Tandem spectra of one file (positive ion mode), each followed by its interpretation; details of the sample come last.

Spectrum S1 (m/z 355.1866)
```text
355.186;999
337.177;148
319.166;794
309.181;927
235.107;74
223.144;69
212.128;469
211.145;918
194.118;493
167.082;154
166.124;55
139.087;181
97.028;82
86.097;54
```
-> C17H27N2O6+; most likely C17H26N2O6 as [M+H]+. No structure assigned. tR 378 s.
Peak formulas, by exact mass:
  m/z 355.186 C17H27N2O6+ (precursor)
  m/z 337.177 C17H25N2O5+ loss of H2O
  m/z 319.166 C17H23N2O4+ loss of 2 H2O
  m/z 309.181 C16H25N2O4+ loss of CH2O2
  m/z 235.107 C12H15N2O3+
  m/z 223.144 C12H19N2O2+
  m/z 212.128 C11H18NO3+
  m/z 211.145 C11H19N2O2+
  m/z 194.118 C11H16NO2+
  m/z 167.082 C8H11N2O2+
  m/z 139.087 C7H11N2O+
  m/z 97.028 C5H5O2+
  m/z 86.097 C5H12N+
Ranked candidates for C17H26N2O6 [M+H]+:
  0.27 CC(C)CC1C(=O)N2CCCC2C2(O)OC(C(=O)O)(C(C)C)C(=O)N12
  0.73 other

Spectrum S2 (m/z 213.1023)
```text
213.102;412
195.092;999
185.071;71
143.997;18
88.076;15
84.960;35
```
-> C13H13N2O+; most likely C13H12N2O as [M+H]+. No structure assigned. tR 401 s.
Peak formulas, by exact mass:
  m/z 213.102 C13H13N2O+ (precursor)
  m/z 195.092 C13H11N2+ loss of H2O
  m/z 185.071 C11H9N2O+ loss of C2H4
Ranked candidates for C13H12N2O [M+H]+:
  0.14 Cordysinin C, CC(O)c1nccc2c1[nH]c1ccccc12
  0.06 2-(9H-beta-Carbolin-1-yl)ethanol, OCCc1nccc2c1[nH]c1ccccc12
  0.04 1-(1H-perimidin-2-yl)ethanol, CC(O)C1=Nc2cccc3cccc(c23)N1
  0.03 1-(9H-pyrido[3,4-b]indol-3-yl)ethanol, CC(O)c1cc2c(cn1)[nH]c1ccccc12
  0.73 other

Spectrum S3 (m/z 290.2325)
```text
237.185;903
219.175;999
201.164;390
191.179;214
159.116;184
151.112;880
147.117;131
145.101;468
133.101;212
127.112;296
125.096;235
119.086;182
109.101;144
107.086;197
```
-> C15H32NO4+; most likely C15H28O4 as [M+NH4]+. No structure assigned. tR 415 s.
Peak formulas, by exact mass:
  m/z 237.185 C15H25O2+ loss of 2 H2O + NH3
  m/z 219.175 C15H23O+ loss of H9NO3
  m/z 201.164 C15H21+ loss of H11NO4
  m/z 191.179 C14H23+ loss of CH9NO4
  m/z 159.116 C12H15+
  m/z 151.112 C10H15O+
  m/z 147.117 C11H15+
  m/z 145.101 C11H13+
  m/z 133.101 C10H13+
  m/z 127.112 C8H15O+
  m/z 125.096 C8H13O+
  m/z 119.086 C9H11+
  m/z 109.101 C8H13+
  m/z 107.086 C8H11+

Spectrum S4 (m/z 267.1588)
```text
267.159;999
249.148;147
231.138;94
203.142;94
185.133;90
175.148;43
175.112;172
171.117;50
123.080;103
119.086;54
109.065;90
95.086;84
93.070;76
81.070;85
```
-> C15H23O4+; most likely C15H22O4 as [M+H]+. No structure assigned. tR 425 s.
Peak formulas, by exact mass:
  m/z 267.159 C15H23O4+ (precursor)
  m/z 249.148 C15H21O3+ loss of H2O
  m/z 231.138 C15H19O2+ loss of 2 H2O
  m/z 203.142 C14H19O+ loss of CH2O2 + H2O
  m/z 185.133 C14H17+ loss of CH6O4
  m/z 175.148 C13H19+ loss of C2H4O4
  m/z 175.112 C12H15O+ loss of C3H8O3
  m/z 171.117 C13H15+ loss of C2H8O4
  m/z 123.080 C8H11O+
  m/z 119.086 C9H11+
  m/z 109.065 C7H9O+
  m/z 95.086 C7H11+
  m/z 93.070 C7H9+
  m/z 81.070 C6H9+

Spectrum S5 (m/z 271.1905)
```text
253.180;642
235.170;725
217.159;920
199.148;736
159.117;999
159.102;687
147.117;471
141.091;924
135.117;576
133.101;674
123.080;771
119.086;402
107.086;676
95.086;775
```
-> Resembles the [M+H]+ spectrum of Verrucarol (CC1=CC2OC3CC(O)C(C)(C2(CO)CC1)C31CO1, m/z 267.1591); the precursor differs by +H4. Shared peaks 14, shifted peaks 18. Ion C15H27O4+, neutral C15H26O4. The link is tentative. tR 432 s.
Peak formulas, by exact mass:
  m/z 253.180 C15H25O3+ loss of H2O
  m/z 235.170 C15H23O2+ loss of 2 H2O
  m/z 217.159 C15H21O+ loss of 3 H2O
  m/z 199.148 C15H19+ loss of H8O4
  m/z 159.117 C12H15+
  m/z 147.117 C11H15+
  m/z 135.117 C10H15+
  m/z 133.101 C10H13+
  m/z 123.080 C8H11O+
  m/z 119.086 C9H11+
  m/z 107.086 C8H11+
  m/z 95.086 C7H11+

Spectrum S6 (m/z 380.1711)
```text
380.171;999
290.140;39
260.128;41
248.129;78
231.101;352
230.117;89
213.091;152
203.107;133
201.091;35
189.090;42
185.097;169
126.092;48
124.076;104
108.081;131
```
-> Composition C19H26NO7+; not identified further. tR 433 s.
Peak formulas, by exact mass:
  m/z 380.171 C19H26NO7+ (precursor)
  m/z 290.140 C16H20NO4+ loss of C3H6O3
  m/z 260.128 C15H18NO3+
  m/z 248.129 C14H18NO3+
  m/z 231.101 C14H15O3+
  m/z 230.117 C14H16NO2+
  m/z 213.091 C14H13O2+
  m/z 203.107 C13H15O2+
  m/z 201.091 C13H13O2+
  m/z 189.090 C12H13O2+
  m/z 185.097 C13H13O+
  m/z 126.092 C7H12NO+
  m/z 124.076 C7H10NO+
  m/z 108.081 C7H10N+

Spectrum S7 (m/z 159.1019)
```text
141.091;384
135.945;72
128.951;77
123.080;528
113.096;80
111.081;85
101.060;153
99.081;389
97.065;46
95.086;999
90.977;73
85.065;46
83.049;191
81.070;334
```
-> Composition C8H15O3+; not identified further. tR 433 s.
Peak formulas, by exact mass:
  m/z 141.091 C8H13O2+ loss of H2O
  m/z 123.080 C8H11O+ loss of 2 H2O
  m/z 113.096 C7H13O+ loss of CH2O2
  m/z 111.081 C7H11O+ loss of CH4O2
  m/z 101.060 C5H9O2+ loss of C3H6O
  m/z 99.081 C6H11O+ loss of C2H4O2
  m/z 97.065 C6H9O+ loss of C2H6O2
  m/z 95.086 C7H11+ loss of CH2O2 + H2O
  m/z 85.065 C5H9O+ loss of C3H6O2
  m/z 83.049 C5H7O+ loss of C3H8O2
  m/z 81.070 C6H9+ loss of C2H6O3

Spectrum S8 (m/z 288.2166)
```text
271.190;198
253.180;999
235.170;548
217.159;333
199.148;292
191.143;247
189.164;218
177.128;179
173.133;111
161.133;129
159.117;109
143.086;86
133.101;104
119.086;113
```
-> C15H30NO4+; most likely C15H26O4 as [M+NH4]+. No structure assigned. Class: Prenol lipids. tR 435 s.
Peak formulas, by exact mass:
  m/z 271.190 C15H27O4+ loss of NH3
  m/z 253.180 C15H25O3+ loss of H2O + NH3
  m/z 235.170 C15H23O2+ loss of 2 H2O + NH3
  m/z 217.159 C15H21O+ loss of H9NO3
  m/z 199.148 C15H19+ loss of H11NO4
  m/z 191.143 C13H19O+ loss of C2H11NO3
  m/z 189.164 C14H21+ loss of CH9NO4
  m/z 177.128 C12H17O+
  m/z 173.133 C13H17+
  m/z 161.133 C12H17+
  m/z 159.117 C12H15+
  m/z 143.086 C11H11+
  m/z 133.101 C10H13+
  m/z 119.086 C9H11+

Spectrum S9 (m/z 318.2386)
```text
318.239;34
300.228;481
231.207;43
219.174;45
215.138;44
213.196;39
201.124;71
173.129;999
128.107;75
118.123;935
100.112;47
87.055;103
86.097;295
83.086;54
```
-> C15H32N3O4+; most likely C15H31N3O4 as [M+H]+. No structure assigned. tR 441 s.
Peak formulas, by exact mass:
  m/z 318.239 C15H32N3O4+ (precursor)
  m/z 300.228 C15H30N3O3+ loss of H2O
  m/z 231.207 C12H27N2O2+ loss of C3H5NO2
  m/z 201.124 C9H17N2O3+
  m/z 173.129 C8H17N2O2+
  m/z 128.107 C7H14NO+
  m/z 118.123 C6H16NO+
  m/z 100.112 C6H14N+
  m/z 87.055 C3H7N2O+
  m/z 86.097 C5H12N+
  m/z 83.086 C6H11+

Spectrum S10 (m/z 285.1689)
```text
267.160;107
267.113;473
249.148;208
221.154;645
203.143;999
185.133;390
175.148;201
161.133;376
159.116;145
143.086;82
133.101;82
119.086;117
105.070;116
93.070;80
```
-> C15H25O5+; most likely C15H24O5 as [M+H]+. No structure assigned. tR 447 s.
Peak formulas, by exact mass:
  m/z 267.160 C15H23O4+ loss of H2O
  m/z 249.148 C15H21O3+ loss of 2 H2O
  m/z 221.154 C14H21O2+ loss of CH2O2 + H2O
  m/z 203.143 C14H19O+ loss of CH6O4
  m/z 185.133 C14H17+
  m/z 175.148 C13H19+
  m/z 161.133 C12H17+
  m/z 159.116 C12H15+
  m/z 143.086 C11H11+
  m/z 133.101 C10H13+
  m/z 119.086 C9H11+
  m/z 105.070 C8H9+
  m/z 93.070 C7H9+

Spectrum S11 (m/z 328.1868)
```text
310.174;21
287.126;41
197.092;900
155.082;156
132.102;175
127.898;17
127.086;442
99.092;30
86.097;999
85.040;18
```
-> C15H26N3O5+; most likely C15H25N3O5 as [M+H]+. No structure assigned. Class: Carboxylic acids and derivatives. tR 448 s.
Peak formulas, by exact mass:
  m/z 197.092 C9H13N2O3+
  m/z 155.082 C7H11N2O2+
  m/z 132.102 C6H14NO2+
  m/z 127.086 C6H11N2O+
  m/z 86.097 C5H12N+
Ranked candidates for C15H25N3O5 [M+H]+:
  0.13 CC(C)CC(NC(=O)CC1N=C(O)C(C(C)C)N=C1O)C(=O)O (in silico)
  0.87 other

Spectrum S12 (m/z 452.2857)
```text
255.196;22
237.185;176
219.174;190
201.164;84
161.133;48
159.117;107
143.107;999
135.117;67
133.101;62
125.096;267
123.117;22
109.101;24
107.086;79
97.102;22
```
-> C21H42NO9+; most likely C21H38O9 as [M+NH4]+. No structure assigned. tR 469 s.
Peak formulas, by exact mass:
  m/z 237.185 C15H25O2+
  m/z 219.174 C15H23O+
  m/z 201.164 C15H21+
  m/z 161.133 C12H17+
  m/z 159.117 C12H15+
  m/z 143.107 C8H15O2+
  m/z 135.117 C10H15+
  m/z 133.101 C10H13+
  m/z 125.096 C8H13O+
  m/z 107.086 C8H11+

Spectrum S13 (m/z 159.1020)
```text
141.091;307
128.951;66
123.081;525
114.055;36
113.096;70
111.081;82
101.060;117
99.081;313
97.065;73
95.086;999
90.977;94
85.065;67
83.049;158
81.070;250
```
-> C8H15O3+; most likely C8H14O3 as [M+H]+. No structure assigned. tR 481 s.
Peak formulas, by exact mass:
  m/z 141.091 C8H13O2+ loss of H2O
  m/z 123.081 C8H11O+ loss of 2 H2O
  m/z 113.096 C7H13O+ loss of CH2O2
  m/z 111.081 C7H11O+ loss of CH4O2
  m/z 101.060 C5H9O2+ loss of C3H6O
  m/z 99.081 C6H11O+ loss of C2H4O2
  m/z 97.065 C6H9O+ loss of C2H6O2
  m/z 95.086 C7H11+ loss of CH2O2 + H2O
  m/z 85.065 C5H9O+ loss of C3H6O2
  m/z 83.049 C5H7O+ loss of C3H8O2
  m/z 81.070 C6H9+ loss of C2H6O3

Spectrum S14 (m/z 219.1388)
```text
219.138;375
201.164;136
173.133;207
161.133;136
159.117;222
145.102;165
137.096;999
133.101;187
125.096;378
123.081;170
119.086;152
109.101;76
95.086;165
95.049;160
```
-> Composition C14H19O2+; not identified further. tR 482 s.
Peak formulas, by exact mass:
  m/z 219.138 C14H19O2+ (precursor)
  m/z 173.133 C13H17+ loss of CH2O2
  m/z 161.133 C12H17+ loss of C2H2O2
  m/z 159.117 C12H15+ loss of C2H4O2
  m/z 145.102 C11H13+ loss of C3H6O2
  m/z 137.096 C9H13O+ loss of C5H6O
  m/z 133.101 C10H13+ loss of C4H6O2
  m/z 125.096 C8H13O+ loss of C6H6O
  m/z 123.081 C8H11O+ loss of C6H8O
  m/z 119.086 C9H11+
  m/z 109.101 C8H13+
  m/z 95.086 C7H11+
  m/z 95.049 C6H7O+

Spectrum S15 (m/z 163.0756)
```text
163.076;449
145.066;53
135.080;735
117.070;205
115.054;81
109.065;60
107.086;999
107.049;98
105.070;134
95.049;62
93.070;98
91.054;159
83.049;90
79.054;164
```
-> Composition C10H11O2+; not identified further. tR 492 s.
Peak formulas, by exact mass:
  m/z 163.076 C10H11O2+ (precursor)
  m/z 145.066 C10H9O+ loss of H2O
  m/z 135.080 C9H11O+ loss of CO
  m/z 117.070 C9H9+ loss of CH2O2
  m/z 115.054 C9H7+ loss of CH4O2
  m/z 109.065 C7H9O+ loss of C3H2O
  m/z 107.086 C8H11+ loss of C2O2
  m/z 107.049 C7H7O+ loss of C3H4O
  m/z 105.070 C8H9+ loss of C2H2O2
  m/z 95.049 C6H7O+ loss of C4H4O
  m/z 93.070 C7H9+ loss of C3H2O2
  m/z 91.054 C7H7+ loss of C3H4O2
  m/z 83.049 C5H7O+ loss of C5H4O
  m/z 79.054 C6H7+ loss of C4H4O2

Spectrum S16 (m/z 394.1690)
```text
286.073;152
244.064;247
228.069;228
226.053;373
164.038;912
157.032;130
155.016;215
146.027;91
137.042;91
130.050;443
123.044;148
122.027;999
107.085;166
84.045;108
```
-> C20H28NO5S+; most likely C20H27NO5S as [M+H]+. No structure assigned. Class: Carboxylic acids and derivatives. tR 495 s.
Peak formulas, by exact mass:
  m/z 244.064 C10H14NO4S+
  m/z 228.069 C10H14NO3S+
  m/z 226.053 C10H12NO3S+
  m/z 164.038 C5H10NO3S+
  m/z 157.032 C7H9O2S+
  m/z 155.016 C7H7O2S+
  m/z 146.027 C5H8NO2S+
  m/z 137.042 C8H9S+
  m/z 130.050 C5H8NO3+
  m/z 123.044 C7H7O2+
  m/z 122.027 C3H8NO2S+
  m/z 107.085 C8H11+
  m/z 84.045 C4H6NO+

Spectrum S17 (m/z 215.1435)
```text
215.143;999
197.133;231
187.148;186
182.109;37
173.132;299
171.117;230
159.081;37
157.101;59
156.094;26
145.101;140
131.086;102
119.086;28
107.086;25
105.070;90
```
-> Composition C15H19O+; not identified further. tR 497 s.
Peak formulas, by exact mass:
  m/z 215.143 C15H19O+ (precursor)
  m/z 197.133 C15H17+ loss of H2O
  m/z 187.148 C14H19+ loss of CO
  m/z 182.109 C14H14+•
  m/z 173.132 C13H17+ loss of C2H2O
  m/z 171.117 C13H15+ loss of C2H4O
  m/z 159.081 C11H11O+ loss of C4H8
  m/z 157.101 C12H13+ loss of C3H6O
  m/z 145.101 C11H13+ loss of C4H6O
  m/z 131.086 C10H11+ loss of C5H8O
  m/z 119.086 C9H11+ loss of C6H8O
  m/z 107.086 C8H11+
  m/z 105.070 C8H9+

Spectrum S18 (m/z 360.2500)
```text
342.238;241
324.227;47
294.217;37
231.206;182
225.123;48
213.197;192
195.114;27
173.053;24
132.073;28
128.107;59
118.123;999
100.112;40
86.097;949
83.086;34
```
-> C17H34N3O5+; most likely C17H33N3O5 as [M+H]+. No structure assigned. tR 507 s.
Peak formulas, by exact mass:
  m/z 342.238 C17H32N3O4+ loss of H2O
  m/z 324.227 C17H30N3O3+ loss of 2 H2O
  m/z 231.206 C12H27N2O2+
  m/z 213.197 C12H25N2O+
  m/z 128.107 C7H14NO+
  m/z 118.123 C6H16NO+
  m/z 86.097 C5H12N+

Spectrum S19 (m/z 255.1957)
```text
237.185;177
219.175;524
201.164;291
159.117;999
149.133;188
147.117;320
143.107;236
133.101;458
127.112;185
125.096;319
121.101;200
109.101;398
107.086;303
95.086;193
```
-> Composition C15H27O3+; not identified further. tR 518 s.
Peak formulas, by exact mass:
  m/z 237.185 C15H25O2+ loss of H2O
  m/z 219.175 C15H23O+ loss of 2 H2O
  m/z 201.164 C15H21+ loss of 3 H2O
  m/z 159.117 C12H15+ loss of C3H12O3
  m/z 149.133 C11H17+
  m/z 143.107 C8H15O2+
  m/z 133.101 C10H13+
  m/z 127.112 C8H15O+
  m/z 125.096 C8H13O+
  m/z 121.101 C9H13+
  m/z 109.101 C8H13+
  m/z 107.086 C8H11+
  m/z 95.086 C7H11+

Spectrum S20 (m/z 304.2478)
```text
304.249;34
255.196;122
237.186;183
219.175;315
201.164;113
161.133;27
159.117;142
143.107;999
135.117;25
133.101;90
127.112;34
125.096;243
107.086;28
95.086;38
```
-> Tentative composition C16H34NO4+. tR 518 s.
Peak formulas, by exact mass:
  m/z 304.249 C16H34NO4+ (precursor)
  m/z 255.196 C15H27O3+ loss of CH7NO
  m/z 237.186 C15H25O2+ loss of CH9NO2
  m/z 219.175 C15H23O+ loss of CH11NO3
  m/z 201.164 C15H21+
  m/z 159.117 C12H15+
  m/z 143.107 C8H15O2+
  m/z 133.101 C10H13+
  m/z 125.096 C8H13O+

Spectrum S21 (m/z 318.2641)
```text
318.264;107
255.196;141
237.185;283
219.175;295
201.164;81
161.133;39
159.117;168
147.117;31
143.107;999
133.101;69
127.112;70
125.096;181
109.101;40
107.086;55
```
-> Tentative composition C17H36NO4+. tR 520 s.
Peak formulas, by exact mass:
  m/z 318.264 C17H36NO4+ (precursor)
  m/z 255.196 C15H27O3+ loss of C2H9NO
  m/z 237.185 C15H25O2+ loss of C2H11NO2
  m/z 219.175 C15H23O+ loss of C2H13NO3
  m/z 201.164 C15H21+
  m/z 159.117 C12H15+
  m/z 143.107 C8H15O2+
  m/z 133.101 C10H13+
  m/z 127.112 C8H15O+
  m/z 125.096 C8H13O+
  m/z 109.101 C8H13+
  m/z 107.086 C8H11+

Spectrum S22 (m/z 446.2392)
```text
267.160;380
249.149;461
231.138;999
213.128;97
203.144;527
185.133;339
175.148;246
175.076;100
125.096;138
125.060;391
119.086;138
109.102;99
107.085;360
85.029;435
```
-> C21H36NO9+; most likely C21H32O9 as [M+NH4]+. No structure assigned. tR 529 s.
Peak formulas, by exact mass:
  m/z 267.160 C15H23O4+
  m/z 249.149 C15H21O3+
  m/z 231.138 C15H19O2+
  m/z 213.128 C15H17O+
  m/z 203.144 C14H19O+
  m/z 185.133 C14H17+
  m/z 175.148 C13H19+
  m/z 175.076 C11H11O2+
  m/z 125.096 C8H13O+
  m/z 125.060 C7H9O2+
  m/z 119.086 C9H11+
  m/z 109.102 C8H13+
  m/z 107.085 C8H11+
  m/z 85.029 C4H5O2+

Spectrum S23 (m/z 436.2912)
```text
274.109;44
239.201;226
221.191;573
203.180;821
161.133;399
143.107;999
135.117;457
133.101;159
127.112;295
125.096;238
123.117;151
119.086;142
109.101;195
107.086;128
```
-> C21H42NO8+; most likely C21H38O8 as [M+NH4]+. No structure assigned. tR 544 s.
Peak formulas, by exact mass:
  m/z 239.201 C15H27O2+
  m/z 221.191 C15H25O+
  m/z 203.180 C15H23+
  m/z 161.133 C12H17+
  m/z 143.107 C8H15O2+
  m/z 135.117 C10H15+
  m/z 133.101 C10H13+
  m/z 127.112 C8H15O+
  m/z 125.096 C8H13O+
  m/z 123.117 C9H15+
  m/z 119.086 C9H11+
  m/z 109.101 C8H13+
  m/z 107.086 C8H11+

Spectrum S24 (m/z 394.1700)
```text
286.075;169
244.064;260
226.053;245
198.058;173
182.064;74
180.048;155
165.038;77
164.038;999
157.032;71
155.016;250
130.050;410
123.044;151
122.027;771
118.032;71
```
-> C20H28NO5S+; most likely C20H27NO5S as [M+H]+. No structure assigned. tR 558 s.
Peak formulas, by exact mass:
  m/z 286.075 C12H16NO5S+
  m/z 244.064 C10H14NO4S+
  m/z 226.053 C10H12NO3S+
  m/z 198.058 C9H12NO2S+
  m/z 182.064 C9H12NOS+
  m/z 180.048 C9H10NOS+
  m/z 165.038 C9H9OS+
  m/z 164.038 C5H10NO3S+
  m/z 157.032 C7H9O2S+
  m/z 155.016 C7H7O2S+
  m/z 130.050 C5H8NO3+
  m/z 123.044 C7H7O2+
  m/z 122.027 C3H8NO2S+
  m/z 118.032 C4H8NOS+

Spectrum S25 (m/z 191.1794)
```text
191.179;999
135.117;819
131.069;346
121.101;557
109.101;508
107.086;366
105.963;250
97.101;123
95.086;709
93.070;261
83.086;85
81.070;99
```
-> Composition C14H23+; not identified further. tR 566 s.
Peak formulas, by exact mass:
  m/z 191.179 C14H23+ (precursor)
  m/z 135.117 C10H15+ loss of C4H8
  m/z 121.101 C9H13+ loss of C5H10
  m/z 109.101 C8H13+ loss of C6H10
  m/z 107.086 C8H11+ loss of C6H12
  m/z 97.101 C7H13+ loss of C7H10
  m/z 95.086 C7H11+ loss of C7H12
  m/z 93.070 C7H9+ loss of C7H14
  m/z 83.086 C6H11+
  m/z 81.070 C6H9+

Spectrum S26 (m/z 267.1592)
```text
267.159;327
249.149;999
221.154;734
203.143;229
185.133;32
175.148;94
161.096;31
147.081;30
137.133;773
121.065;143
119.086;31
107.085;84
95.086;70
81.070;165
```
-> C15H23O4+; most likely C15H22O4 as [M+H]+. No structure assigned. tR 580 s.
Peak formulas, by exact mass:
  m/z 267.159 C15H23O4+ (precursor)
  m/z 249.149 C15H21O3+ loss of H2O
  m/z 221.154 C14H21O2+ loss of CH2O2
  m/z 203.143 C14H19O+ loss of CH2O2 + H2O
  m/z 175.148 C13H19+ loss of C2H4O4
  m/z 137.133 C10H17+
  m/z 121.065 C8H9O+
  m/z 107.085 C8H11+
  m/z 95.086 C7H11+
  m/z 81.070 C6H9+
Ranked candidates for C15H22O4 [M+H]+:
  0.11 CC(C(=O)O)=C1CCC2(C)CCC(O)C(C)C2C1=O
  0.04 CC1(C)C2CCC1(C)C(C=C(CC(=O)O)C(=O)O)C2
  0.85 other

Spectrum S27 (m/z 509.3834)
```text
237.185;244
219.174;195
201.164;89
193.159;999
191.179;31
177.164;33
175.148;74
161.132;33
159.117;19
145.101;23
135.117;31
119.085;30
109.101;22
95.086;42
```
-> Composition C30H53O6+; not identified further. tR 583 s.
Peak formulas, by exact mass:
  m/z 237.185 C15H25O2+
  m/z 219.174 C15H23O+
  m/z 201.164 C15H21+
  m/z 193.159 C13H21O+
  m/z 175.148 C13H19+
  m/z 95.086 C7H11+

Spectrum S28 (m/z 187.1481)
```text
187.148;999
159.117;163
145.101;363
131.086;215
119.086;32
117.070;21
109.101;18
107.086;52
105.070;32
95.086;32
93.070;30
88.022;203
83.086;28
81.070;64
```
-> Composition C14H19+; not identified further. tR 587 s.
Peak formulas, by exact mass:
  m/z 187.148 C14H19+ (precursor)
  m/z 159.117 C12H15+ loss of C2H4
  m/z 145.101 C11H13+ loss of C3H6
  m/z 131.086 C10H11+ loss of C4H8
  m/z 119.086 C9H11+ loss of C5H8
  m/z 117.070 C9H9+ loss of C5H10
  m/z 109.101 C8H13+ loss of C6H6
  m/z 107.086 C8H11+ loss of C6H8
  m/z 105.070 C8H9+ loss of C6H10
  m/z 95.086 C7H11+ loss of C7H8
  m/z 93.070 C7H9+ loss of C7H10
  m/z 83.086 C6H11+
  m/z 81.070 C6H9+

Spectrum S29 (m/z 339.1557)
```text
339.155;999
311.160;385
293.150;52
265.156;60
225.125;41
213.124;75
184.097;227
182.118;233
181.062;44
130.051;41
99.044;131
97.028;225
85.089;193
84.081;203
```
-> Tentative composition C16H23N2O6+. tR 592 s.
Peak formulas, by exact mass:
  m/z 339.155 C16H23N2O6+ (precursor)
  m/z 311.160 C15H23N2O5+ loss of CO
  m/z 293.150 C15H21N2O4+ loss of CH2O2
  m/z 265.156 C14H21N2O3+ loss of C2H2O3
  m/z 213.124 C10H17N2O3+
  m/z 184.097 C9H14NO3+
  m/z 182.118 C10H16NO2+
  m/z 181.062 C8H9N2O3+
  m/z 130.051 C5H8NO3+
  m/z 99.044 C5H7O2+
  m/z 97.028 C5H5O2+
  m/z 84.081 C5H10N+

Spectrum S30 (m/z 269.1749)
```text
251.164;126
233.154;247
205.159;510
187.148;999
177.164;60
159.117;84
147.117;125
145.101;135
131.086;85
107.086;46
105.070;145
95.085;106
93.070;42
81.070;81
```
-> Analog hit: Zaluzanin C, 15-hydroxy | C=C1C(=O)OC2C1CCC(=C)C1CC(O)C(CO)C12 | [M+H]+ | delta +4.0313 | +H4. 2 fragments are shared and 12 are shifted. Likely C15H24O4, observed as [M+H]+. The scaffold is a hypothesis. tR 626 s.
Peak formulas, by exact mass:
  m/z 251.164 C15H23O3+ loss of H2O
  m/z 233.154 C15H21O2+ loss of 2 H2O
  m/z 205.159 C14H21O+ loss of CH2O2 + H2O
  m/z 187.148 C14H19+ loss of CH6O4
  m/z 177.164 C13H21+ loss of C2H4O4
  m/z 159.117 C12H15+
  m/z 147.117 C11H15+
  m/z 145.101 C11H13+
  m/z 131.086 C10H11+
  m/z 105.070 C8H9+
  m/z 95.085 C7H11+
  m/z 93.070 C7H9+
  m/z 81.070 C6H9+

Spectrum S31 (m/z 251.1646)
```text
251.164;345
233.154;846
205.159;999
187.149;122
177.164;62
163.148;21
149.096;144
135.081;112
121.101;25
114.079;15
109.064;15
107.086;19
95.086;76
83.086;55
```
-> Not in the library, but it fragments like 3,4-Dimethyl-5-pentyl-2-furanpropanoic acid (CCCCCc1oc(CCC(=O)O)c(C)c1C) offset by +12.0000 = +C. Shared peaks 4, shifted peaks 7. Formula C15H22O3, [M+H]+. The scaffold is a hypothesis. tR 718 s.
Peak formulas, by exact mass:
  m/z 251.164 C15H23O3+ (precursor)
  m/z 233.154 C15H21O2+ loss of H2O
  m/z 205.159 C14H21O+ loss of CH2O2
  m/z 187.149 C14H19+ loss of CH2O2 + H2O
  m/z 149.096 C10H13O+
  m/z 135.081 C9H11O+
  m/z 121.101 C9H13+
  m/z 107.086 C8H11+
  m/z 95.086 C7H11+
  m/z 83.086 C6H11+

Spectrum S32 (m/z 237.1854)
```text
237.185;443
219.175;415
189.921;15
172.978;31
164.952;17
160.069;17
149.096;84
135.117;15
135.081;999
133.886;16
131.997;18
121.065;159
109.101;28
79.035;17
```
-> C15H25O2+; most likely C15H24O2 as [M+H]+. No structure assigned. tR 725 s.
Peak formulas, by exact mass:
  m/z 237.185 C15H25O2+ (precursor)
  m/z 219.175 C15H23O+ loss of H2O
  m/z 149.096 C10H13O+ loss of C5H12O
  m/z 135.081 C9H11O+
  m/z 121.065 C8H9O+

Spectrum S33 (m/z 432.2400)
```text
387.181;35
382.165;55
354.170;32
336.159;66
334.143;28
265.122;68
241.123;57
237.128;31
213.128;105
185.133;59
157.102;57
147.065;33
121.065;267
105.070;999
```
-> C24H34NO6+; most likely C24H30O6 as [M+NH4]+. No structure assigned. tR 802 s.
Peak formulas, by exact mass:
  m/z 336.159 C21H22NO3+ loss of C3H12O3
  m/z 241.123 C16H17O2+
  m/z 213.128 C15H17O+
  m/z 185.133 C14H17+
  m/z 157.102 C12H13+
  m/z 121.065 C8H9O+
  m/z 105.070 C8H9+

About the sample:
Species: Fusarium culmorum
Mass spectrometer: Q-Exactive
Preparation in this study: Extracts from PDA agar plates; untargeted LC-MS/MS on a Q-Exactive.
Medium: PDA agar
Treatment: monoculture
Data set: Fusarium - Serratia Interaction
Keywords: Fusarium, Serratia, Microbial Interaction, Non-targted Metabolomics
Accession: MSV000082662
